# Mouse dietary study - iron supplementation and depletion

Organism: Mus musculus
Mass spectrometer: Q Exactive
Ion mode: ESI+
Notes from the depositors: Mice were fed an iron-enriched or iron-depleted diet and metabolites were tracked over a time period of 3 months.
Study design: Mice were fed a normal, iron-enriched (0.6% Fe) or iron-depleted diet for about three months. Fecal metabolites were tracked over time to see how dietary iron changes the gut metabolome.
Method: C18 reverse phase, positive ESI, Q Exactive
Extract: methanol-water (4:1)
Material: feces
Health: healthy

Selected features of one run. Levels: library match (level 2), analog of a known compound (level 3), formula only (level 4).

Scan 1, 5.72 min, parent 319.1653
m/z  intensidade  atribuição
106.066  6  C7H8N+
121.976  2
124.076  5  C7H10NO+
126.092  2
132.082  2
134.061  3
135.068  2
148.076  100  C9H10NO+
149.084  3
166.086  100  C9H12NO2+
176.071  4
177.079  2
194.081  55  C10H12NO3+
231.150  7  C14H19N2O+ loss of C3H4O3
248.920  2
259.145  5  C15H19N2O2+ loss of C2H4O2
273.160  43  C16H21N2O2+ loss of CH2O2
283.145  3
291.170  4
301.155  21  C17H21N2O3+ loss of H2O
319.165  5  C17H23N2O4+ precursor
ID: Ion C17H23N2O4+, likely [M+H]+ of C17H22N2O4; structure open. Confidence 0.95.

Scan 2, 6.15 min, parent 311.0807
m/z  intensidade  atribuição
92.050  14  C6H6N+
108.045  28  C6H6NO+
110.060  2  C6H8NO+
127.050  2  C5H7N2O2+
154.061  3  C6H8N3O2+
155.069  4
156.011  52  C6H6NO2S+
156.077  59  C6H10N3O2+
173.058  3
218.023  10  C6H8N3O4S+ loss of C6H7N
230.080  3
245.103  18  C12H13N4O2+ loss of H2O2S
311.081  100  C12H15N4O4S+ precursor
ID: [M+H]+, C12H14N4O4S, COc1cc(NS(=O)(=O)c2ccc(N)cc2)nc(OC)n1, Sulfadimethoxine [level 2]

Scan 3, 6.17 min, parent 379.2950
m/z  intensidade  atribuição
81.071  7  C6H9+
109.102  3
123.117  5  C9H15+
147.081  7  C10H11O+
151.076  4  C9H11O2+
157.101  4
161.097  3
163.075  9  C10H11O2+
164.108  3
171.117  3
175.076  9  C11H11O2+
175.112  5  C12H15O+
203.107  4
217.123  3
245.191  10  C17H25O+
255.175  5
273.186  9
290.212  9  C18H28NO2+ loss of C4H11NO
343.277  3
344.259  43  C22H34NO2+ loss of H2O + NH3
361.285  100  C22H37N2O2+ loss of H2O
379.295  30  C22H39N2O3+ precursor
ID: Ion C22H39N2O3+, likely [M+H]+ of C22H38N2O3; structure open. Confidence 0.90.

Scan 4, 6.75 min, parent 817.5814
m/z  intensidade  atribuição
81.070  4  C6H9+
95.086  3
105.070  4
119.086  3
133.101  3
135.117  4
145.101  3
147.117  6  C11H15+
159.117  15  C12H15+
161.132  8  C12H17+
173.132  5  C13H17+
181.123  3
193.122  3
199.148  4  C15H19+
213.164  4  C16H21+
241.195  3
273.185  3
313.216  5
319.243  5  C24H31+
337.252  14  C24H33O+
355.263  100  C24H35O2+
373.274  51  C24H37O3+
ID: Ion formula C48H81O10+; adduct and structure open. Confidence 1.00.
Possible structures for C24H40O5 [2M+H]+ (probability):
  Muricholic acid, CC(CCC(=O)O)C1CCC2C3C(O)C(O)C4CC(O)CCC4(C)C3CCC12C (0.30)
  none of these (0.70)

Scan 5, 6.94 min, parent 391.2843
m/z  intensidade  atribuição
95.086  10  C7H11+
105.070  11  C8H9+
107.086  9  C8H11+
131.086  10  C10H11+
135.117  6  C10H15+
145.102  11  C11H13+
147.117  8  C11H15+
149.024  32  C8H5O3+
159.117  31  C12H15+
161.133  12  C12H17+
173.133  6  C13H17+
193.124  5  C12H17O2+
199.149  6  C15H19+
213.165  8  C16H21+
255.213  6
273.187  5
319.241  11
337.251  17
355.263  100  C24H35O2+ loss of 2 H2O
355.306  5
373.274  48  C24H37O3+ loss of H2O
391.285  8  C24H39O4+ precursor
ID: Ion formula C24H39O4+; adduct and structure open. Confidence 1.00.

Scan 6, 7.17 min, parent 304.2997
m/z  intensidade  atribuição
91.055  47  C7H7+
212.217  1
212.237  22  C14H30N+ loss of C7H8
280.906  1
304.300  100  C21H38N+ precursor
ID: [M]+ of C21H38N: Benzododecinium, CCCCCCCCCCCC[N+](C)(C)Cc1ccccc1, or an isomer much like it. Confidence 0.92.
Possible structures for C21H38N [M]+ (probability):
  Benzododecinium, CCCCCCCCCCCC[N+](C)(C)Cc1ccccc1 (0.92)
  none of these (0.08)

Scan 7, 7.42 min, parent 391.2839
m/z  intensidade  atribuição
81.071  7  C6H9+
121.102  6  C9H13+
133.102  6  C10H13+
145.102  45  C11H13+
149.024  29  C8H5O3+
149.133  11  C11H17+
159.117  6  C12H15+
161.133  7  C12H17+
185.133  5
199.149  10  C15H19+
201.165  12  C15H21+
213.165  11  C16H21+
215.181  15  C16H23+
227.181  9  C17H23+
305.744  14
305.778  11
309.258  100  C23H33+ loss of CH6O4
309.291  8
319.242  15  C24H31+ loss of H8O4
337.253  24  C24H33O+ loss of 3 H2O
355.263  75
373.273  33
ID: 12-Ketolithocholic acid, C24H38O4, [M+H]+, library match (level 2). SMILES CC(CCC(=O)O)C1CCC2C3CCC4CC(O)CCC4(C)C3CC(=O)C12C

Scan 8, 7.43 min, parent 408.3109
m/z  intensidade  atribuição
105.070  4  C8H9+
107.086  5  C8H11+
109.102  5  C8H13+
119.086  5  C9H11+
135.117  4  C10H15+
145.101  29  C11H13+
147.117  4  C11H15+
149.133  10  C11H17+
159.117  6  C12H15+
199.149  6  C15H19+
201.164  6  C15H21+
213.163  6
215.180  10  C16H23+
227.180  5
245.154  7
305.762  5
309.258  90  C23H33+ loss of CH9NO4
319.243  11
337.253  27  C24H33O+ loss of H9NO3
355.263  100  C24H35O2+ loss of 2 H2O + NH3
373.274  80  C24H37O3+ loss of H2O + NH3
391.285  22  C24H39O4+ loss of NH3
ID: C24H38O4, [M+NH4]+: 12-Ketolithocholic acid or an isomer (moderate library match). CC(CCC(=O)O)C1CCC2C3CCC4CC(O)CCC4(C)C3CC(=O)C12C

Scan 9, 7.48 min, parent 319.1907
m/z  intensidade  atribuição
93.071  4
97.102  5  C7H13+
107.086  3
113.060  29  C6H9O2+
114.063  20
125.096  7  C8H13O+
137.096  4  C9H13O+
149.096  9  C10H13O+
165.091  100  C10H13O2+
175.112  3
177.091  9  C11H13O2+
189.091  11  C12H13O2+
191.107  5  C12H15O2+
203.107  26  C13H15O2+
205.121  4
255.174  4
273.150  5  C17H21O3+ loss of C2H6O
273.182  5
283.170  26  C19H23O2+ loss of 2 H2O
291.159  3
301.180  30  C19H25O3+ loss of H2O
319.191  9  C19H27O4+ precursor
ID: Ion formula C19H27O4+; adduct and structure open. Confidence 1.00.

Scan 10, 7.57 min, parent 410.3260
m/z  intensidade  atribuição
81.071  6  C6H9+
95.086  6  C7H11+
107.086  5  C8H11+
109.102  4  C8H13+
121.102  5  C9H13+
135.117  8  C10H15+
147.117  5  C11H15+
149.132  7  C11H17+
161.132  6  C12H17+
175.148  6  C13H19+
189.164  4  C14H21+
195.138  5  C12H19O2+
203.179  4
215.179  10  C16H23+
221.154  6  C14H21O2+
229.195  4
243.211  6
247.169  6
275.201  5
321.257  6
339.268  12  C24H35O+ loss of H9NO3
357.279  100  C24H37O2+ loss of 2 H2O + NH3
ID: [M+NH4]+ of C24H40O4: ChenoDeoxyCholic acid, CC(CCC(=O)O)C1CCC2C3C(O)CC4CC(O)CCC4(C)C3CCC12C, or an isomer much like it. Confidence 0.92.
Possible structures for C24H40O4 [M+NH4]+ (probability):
  Deoxycholic acid, CC(CCC(=O)O)C1CCC2C3CCC4CC(O)CCC4(C)C3CC(O)C12C (0.30)
  ChenoDeoxyCholic acid, CC(CCC(=O)O)C1CCC2C3C(O)CC4CC(O)CCC4(C)C3CCC12C (0.11)
  Hyodeoxycholic acid, CC(CCC(=O)O)C1CCC2C3CC(O)C4CC(O)CCC4(C)C3CCC12C (0.09)
  11beta,12beta-Dihydroxy-5beta-cholan-24-oic Acid, CC(CCC(=O)O)C1CCC2C3CCC4CCCCC4(C)C3C(O)C(O)C12C (0.05)
  CC(CCC(=O)O)C1CCC2C3CCC4CC(O)CCC4(C)C3C(O)CC12C (0.05)
  none of these (0.40)

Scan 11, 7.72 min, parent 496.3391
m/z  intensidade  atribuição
86.097  16  C5H12N+
104.107  81  C5H14NO+
125.000  6  C2H6O4P+
149.096  5  C10H13O+
184.073  100  C5H15NO4P+
189.128  3
299.258  3
313.274  3
478.330  10  C24H49NO6P+ loss of H2O
496.340  27  C24H51NO7P+ precursor
ID: Fragments are those of a lysophosphatidylcholine. Mass fits LPC 16:0, C24H50NO7P, as [M+H]+. Branching and the place of the chain on the backbone are not determined.

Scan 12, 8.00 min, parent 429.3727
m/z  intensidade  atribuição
81.071  5  C6H9+
83.086  3
85.102  6  C6H13+
95.086  6  C7H11+
109.102  6  C8H13+
137.096  3
139.075  3
149.096  54  C10H13O+
163.112  22  C11H15O+
165.091  100  C10H13O2+
175.112  8  C12H15O+
177.091  11  C11H13O2+
179.107  4  C11H15O2+
187.112  3
189.127  3
191.107  15  C12H15O2+
201.128  4
205.122  14  C13H17O2+
219.138  6  C14H19O2+
233.153  4
401.342  3
429.373  54  C29H49O2+ precursor
ID: Ion formula C29H49O2+; adduct and structure open. Confidence 0.98.

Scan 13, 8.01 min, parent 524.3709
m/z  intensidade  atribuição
86.097  18  C5H12N+
104.107  70  C5H14NO+
125.000  7  C2H6O4P+
184.073  100  C5H15NO4P+
305.837  3
341.306  3
506.361  7  C26H53NO6P+ loss of H2O
524.372  23  C26H55NO7P+ precursor
ID: [M+H]+ of LPC 18:0, C26H54NO7P (rule-based lipid annotation).

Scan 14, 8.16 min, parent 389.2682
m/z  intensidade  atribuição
81.070  8  C6H9+
93.070  3
95.086  5  C7H11+
107.086  5  C8H11+
109.101  6  C8H13+
119.086  3
121.102  5  C9H13+
149.096  13  C10H13O+
163.112  6  C11H15O+
165.091  100  C10H13O2+
175.112  6  C12H15O+
177.091  11  C11H13O2+
191.107  12  C12H15O2+
199.112  6  C14H15O+
203.107  9  C13H15O2+
205.122  17  C13H17O2+
231.138  6  C15H19O2+
305.783  5
325.254  3
343.264  10  C23H35O2+ loss of CH2O2
371.257  15
389.268  8  C24H37O4+ precursor
ID: Ion formula C24H37O4+; adduct and structure open. Likely class: Prenol lipids. Confidence 1.00.

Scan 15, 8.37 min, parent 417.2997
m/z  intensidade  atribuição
81.071  11  C6H9+
95.086  10  C7H11+
107.086  8  C8H11+
109.102  7  C8H13+
149.096  13  C10H13O+
151.076  8  C9H11O2+
152.080  4
163.112  7  C11H15O+
165.091  100  C10H13O2+
175.113  5  C12H15O+
177.091  12  C11H13O2+
191.107  14  C12H15O2+
199.111  9
201.128  4  C14H17O+
203.107  8  C13H15O2+
205.122  18  C13H17O2+
219.140  4  C14H19O2+
305.901  5
371.297  5  C25H39O2+ loss of CH2O2
381.279  5  C26H37O2+ loss of 2 H2O
399.290  22  C26H39O3+ loss of H2O
417.303  12  C26H41O4+ precursor
ID: Ion formula C26H41O4+; adduct and structure open. Likely class: Prenol lipids. Confidence 1.00.

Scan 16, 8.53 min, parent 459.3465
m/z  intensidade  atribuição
81.071  8  C6H9+
83.086  5  C6H11+
95.086  9  C7H11+
97.101  5  C7H13+
107.086  4  C8H11+
109.102  8  C8H13+
149.096  10  C10H13O+
163.112  5  C11H15O+
165.091  100  C10H13O2+
175.112  6  C12H15O+
177.092  7  C11H13O2+
191.107  10  C12H15O2+
199.113  8  C14H15O+
203.107  7  C13H15O2+
205.123  13  C13H17O2+
305.787  4
305.822  9
305.853  5
413.344  6  C28H45O2+ loss of CH2O2
423.326  5  C29H43O2+ loss of 2 H2O
441.339  16  C29H45O3+ loss of H2O
459.343  6  C29H47O4+ precursor
ID: Ion formula C29H47O4+; adduct and structure open. Likely class: Prenol lipids. Confidence 1.00.

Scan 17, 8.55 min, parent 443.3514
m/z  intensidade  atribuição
81.071  15  C6H9+
83.086  3
95.086  12  C7H11+
97.102  4
109.102  10  C8H13+
119.086  3
121.102  3
123.117  9  C9H15+
137.097  4
137.133  3
149.096  11  C10H13O+
163.112  10  C11H15O+
165.091  100  C10H13O2+
175.111  2
177.092  7  C11H13O2+
191.107  6  C12H15O2+
205.123  12  C13H17O2+
305.859  2
305.905  3
305.938  4
415.316  3
443.352  13  C29H47O3+ precursor
ID: Ion formula C29H47O3+; adduct and structure open. Confidence 1.00.

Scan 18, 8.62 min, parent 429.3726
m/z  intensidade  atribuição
81.071  4  C6H9+
83.086  3
85.102  4
95.086  4  C7H11+
109.102  4
137.096  3
149.096  10  C10H13O+
163.112  20  C11H15O+
165.091  100  C10H13O2+
175.112  7  C12H15O+
177.091  12  C11H13O2+
179.107  3
187.111  4
189.127  3
191.107  12  C12H15O2+
201.126  3
205.122  11  C13H17O2+
219.138  6  C14H19O2+
233.154  4
401.341  3
411.363  2
429.373  49  C29H49O2+ precursor
ID: Ion formula C29H49O2+; adduct and structure open. Likely class: Prenol lipids. Confidence 0.98.

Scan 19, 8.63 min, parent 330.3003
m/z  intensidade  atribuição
81.071  32  C6H9+
83.086  28  C6H11+
95.086  23  C7H11+
97.102  31  C7H13+
107.086  13  C8H11+
109.102  19  C8H13+
111.117  18  C8H15+
123.117  23  C9H15+
133.102  11  C10H13+
135.117  7  C10H15+
141.127  39  C9H17O+
147.117  13  C11H15+
149.133  8  C11H17+
161.132  10  C12H17+
163.148  7  C12H19+
165.128  7  C11H17O+
245.226  28  C18H29+ loss of CH11NO3
253.253  11  C17H33O+ loss of C2H7NO2
263.237  32  C18H31O+ loss of CH9NO2
281.247  16  C18H33O2+ loss of CH7NO
299.258  100  C18H35O3+ loss of CH5N
313.274  13  C19H37O3+ loss of NH3
ID: Ion formula C19H40NO3+; adduct and structure open. Confidence 1.00.

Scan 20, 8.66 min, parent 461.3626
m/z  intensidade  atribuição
81.071  15  C6H9+
83.086  3
95.086  11  C7H11+
109.102  10  C8H13+
123.117  6  C9H15+
137.133  2
149.096  10  C10H13O+
151.075  3
153.091  2
163.112  8  C11H15O+
165.091  100  C10H13O2+
175.112  3
177.091  6  C11H13O2+
189.127  4  C13H17O+
191.106  5  C12H15O2+
203.106  5
205.123  11  C13H17O2+
219.138  5  C14H19O2+
341.284  3
387.290  12  C25H39O3+ loss of C4H10O
425.342  9  C29H45O2+ loss of 2 H2O
443.351  7
ID: Ion formula C29H49O4+; adduct and structure open. Confidence 1.00.

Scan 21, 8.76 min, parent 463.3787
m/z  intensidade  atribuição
81.071  6  C6H9+
83.086  7  C6H11+
95.086  6  C7H11+
97.102  8  C7H13+
109.101  4
111.117  4  C8H15+
123.117  3
149.096  7  C10H13O+
151.076  3
163.112  7  C11H15O+
165.091  100  C10H13O2+
175.112  3
177.055  5  C10H9O3+
177.091  7  C11H13O2+
191.107  8  C12H15O2+
203.106  5  C13H15O2+
203.143  4
205.123  16  C13H17O2+
219.138  4  C14H19O2+
231.138  3
345.279  3
427.358  31  C29H47O2+ loss of 2 H2O
ID: Ion C29H51O4+, likely [M+H]+ of C29H50O4; structure open. Confidence 0.97.
Possible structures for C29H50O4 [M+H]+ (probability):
  Cc1c(C)c2c(c(C)c1O)CCC(C)(CCCC(C)CCCC(C)(O)CCCC(C)(C)O)O2 (0.24)
  Cc1c(C)c2c(c(C)c1O)CCC(C)(CCCC(C)CC(O)CC(C)CCCC(C)(C)O)O2 (0.09)
  none of these (0.67)

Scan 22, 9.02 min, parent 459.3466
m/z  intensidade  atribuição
81.071  9  C6H9+
83.086  4
95.086  7  C7H11+
109.102  6  C8H13+
123.117  4
135.117  4
149.096  11  C10H13O+
163.112  6  C11H15O+
165.091  100  C10H13O2+
175.112  5  C12H15O+
177.091  9  C11H13O2+
189.127  4
191.107  8  C12H15O2+
199.112  5  C14H15O+
201.127  3
203.107  6  C13H15O2+
203.143  3
205.122  17  C13H17O2+
219.138  3
413.346  6
441.337  16  C29H45O3+ loss of H2O
459.347  5  C29H47O4+ precursor
ID: Ion formula C29H47O4+; adduct and structure open. Confidence 1.00.

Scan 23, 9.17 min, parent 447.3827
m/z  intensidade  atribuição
81.071  12  C6H9+
83.086  84  C6H11+
85.102  36  C6H13+
95.086  9  C7H11+
97.102  94  C7H13+
111.117  73  C8H15+
125.133  23  C9H17+
135.080  11  C9H11O+
139.076  20  C8H11O2+
149.096  10  C10H13O+
151.075  22  C9H11O2+
153.091  15  C9H13O2+
165.091  100  C10H13O2+
167.070  7  C9H11O3+
169.086  14  C9H13O3+
177.091  16  C11H13O2+
179.106  7  C11H15O2+
181.086  64  C10H13O3+
191.107  15  C12H15O2+
205.123  16  C13H17O2+
429.373  29  C29H49O2+ loss of H2O
447.384  98  C29H51O3+ precursor
ID: Ion formula C29H51O3+; adduct and structure open. Confidence 1.00.

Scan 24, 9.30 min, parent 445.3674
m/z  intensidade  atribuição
81.071  6  C6H9+
83.086  11  C6H11+
95.086  6  C7H11+
97.102  6  C7H13+
109.102  4
111.117  4
149.096  9  C10H13O+
163.112  8  C11H15O+
165.091  100  C10H13O2+
175.112  5  C12H15O+
177.091  8  C11H13O2+
179.107  2
189.091  2
189.127  3
191.107  10  C12H15O2+
203.107  8  C13H15O2+
203.142  3
205.122  17  C13H17O2+
219.138  4
231.138  4
345.280  3
427.357  19  C29H47O2+ loss of H2O
ID: Ion formula C29H49O3+; adduct and structure open. Confidence 1.00.

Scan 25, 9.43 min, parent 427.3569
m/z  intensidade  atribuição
81.071  4
83.086  7  C6H11+
95.086  5  C7H11+
97.102  4  C7H13+
109.101  4
111.117  2
123.117  2
137.096  2
149.096  7  C10H13O+
163.112  4  C11H15O+
165.091  100  C10H13O2+
175.112  3
177.091  6  C11H13O2+
191.107  7  C12H15O2+
203.107  6  C13H15O2+
205.122  10  C13H17O2+
219.138  3
231.138  2
427.358  13  C29H47O2+ precursor
ID: Ion formula C29H47O2+; adduct and structure open. Confidence 1.00.
